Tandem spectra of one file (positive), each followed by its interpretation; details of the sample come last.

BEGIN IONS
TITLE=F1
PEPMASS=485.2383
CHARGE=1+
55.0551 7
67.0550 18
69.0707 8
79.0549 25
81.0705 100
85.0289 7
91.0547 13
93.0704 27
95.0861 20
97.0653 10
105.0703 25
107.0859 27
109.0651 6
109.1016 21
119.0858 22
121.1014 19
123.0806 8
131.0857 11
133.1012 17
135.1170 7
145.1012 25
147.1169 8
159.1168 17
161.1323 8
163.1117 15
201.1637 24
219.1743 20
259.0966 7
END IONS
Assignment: The ion is C24H37O10+. Estimated probability 0.98. Collision energy 27.5.
Annotated peaks: 259.0966 C15H15O4+; 219.1743 C15H23O+; 201.1637 C15H21+; 163.1117 C11H15O+; 161.1323 C12H17+; 159.1168 C12H15+; 147.1169 C11H15+; 145.1012 C11H13+; 135.1170 C10H15+; 133.1012 C10H13+; 131.0857 C10H11+; 123.0806 C8H11O+; 121.1014 C9H13+; 119.0858 C9H11+; 109.1016 C8H13+; 109.0651 C7H9O+; 107.0859 C8H11+; 105.0703 C8H9+; 97.0653 C6H9O+; 95.0861 C7H11+; 93.0704 C7H9+; 91.0547 C7H7+; 85.0289 C4H5O2+; 81.0705 C6H9+; 79.0549 C6H7+; 69.0707 C5H9+; 67.0550 C5H7+; 55.0551 C4H7+

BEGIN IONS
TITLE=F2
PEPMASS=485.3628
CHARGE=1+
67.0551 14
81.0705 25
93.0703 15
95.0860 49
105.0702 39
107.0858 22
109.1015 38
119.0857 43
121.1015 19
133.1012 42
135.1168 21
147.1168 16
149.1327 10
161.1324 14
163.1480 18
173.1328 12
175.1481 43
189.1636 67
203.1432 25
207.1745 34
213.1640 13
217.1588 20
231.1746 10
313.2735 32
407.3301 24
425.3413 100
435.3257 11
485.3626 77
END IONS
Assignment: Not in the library, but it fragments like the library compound (C=C(C)C1CCC2(COC(C)=O)CCC3(C)C(CCC4C5(C)CCC(=O)C(C)(C)C5CCC43C)C12) offset by +1.9793 = +O -CH2. Likely C31H48O4, observed as [M+H]+. Treat the relationship as a lead only. Collision energy 27.5.
Annotated peaks: 485.3626 C31H49O4+ (precursor); 425.3413 C29H45O2+ (C2H4O2 lost); 407.3301 C29H43O+ (C2H6O3 lost); 231.1746 C16H23O+; 217.1588 C15H21O+; 203.1432 C14H19O+; 189.1636 C14H21+; 175.1481 C13H19+; 173.1328 C13H17+; 163.1480 C12H19+; 161.1324 C12H17+; 149.1327 C11H17+; 147.1168 C11H15+; 135.1168 C10H15+; 133.1012 C10H13+; 121.1015 C9H13+; 119.0857 C9H11+; 109.1015 C8H13+; 107.0858 C8H11+; 105.0702 C8H9+; 95.0860 C7H11+; 93.0703 C7H9+; 81.0705 C6H9+; 67.0551 C5H7+

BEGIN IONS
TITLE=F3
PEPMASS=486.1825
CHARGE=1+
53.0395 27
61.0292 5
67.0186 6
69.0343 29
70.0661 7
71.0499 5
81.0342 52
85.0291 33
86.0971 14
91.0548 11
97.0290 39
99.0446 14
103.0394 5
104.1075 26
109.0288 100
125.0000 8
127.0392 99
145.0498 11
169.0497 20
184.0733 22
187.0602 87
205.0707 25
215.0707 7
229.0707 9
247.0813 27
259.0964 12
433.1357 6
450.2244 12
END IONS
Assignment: The ion is C18H32NO14+. Estimated probability 1.00. Collision energy 27.5.
Annotated peaks: 433.1357 C18H25O12+ (2 H2O + NH3 lost); 259.0964 C15H15O4+; 247.0813 C10H15O7+; 229.0707 C10H13O6+; 215.0707 C13H11O3+; 205.0707 C8H13O6+; 187.0602 C8H11O5+; 184.0733 C9H12O4+•; 169.0497 C8H9O4+; 145.0498 C6H9O4+; 127.0392 C6H7O3+; 109.0288 C6H5O2+; 103.0394 C4H7O3+; 99.0446 C5H7O2+; 97.0290 C5H5O2+; 91.0548 C7H7+; 85.0291 C4H5O2+; 81.0342 C5H5O+; 71.0499 C4H7O+; 69.0343 C4H5O+; 67.0186 C4H3O+; 61.0292 C2H5O2+; 53.0395 C4H5+

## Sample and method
Organism listed for the study: Rostellularia procumbens
Mass spectrometer: Q Exactive
Data set: Reference metabolome of Rostellularia procumbens, several tissues, redundant spectra removed
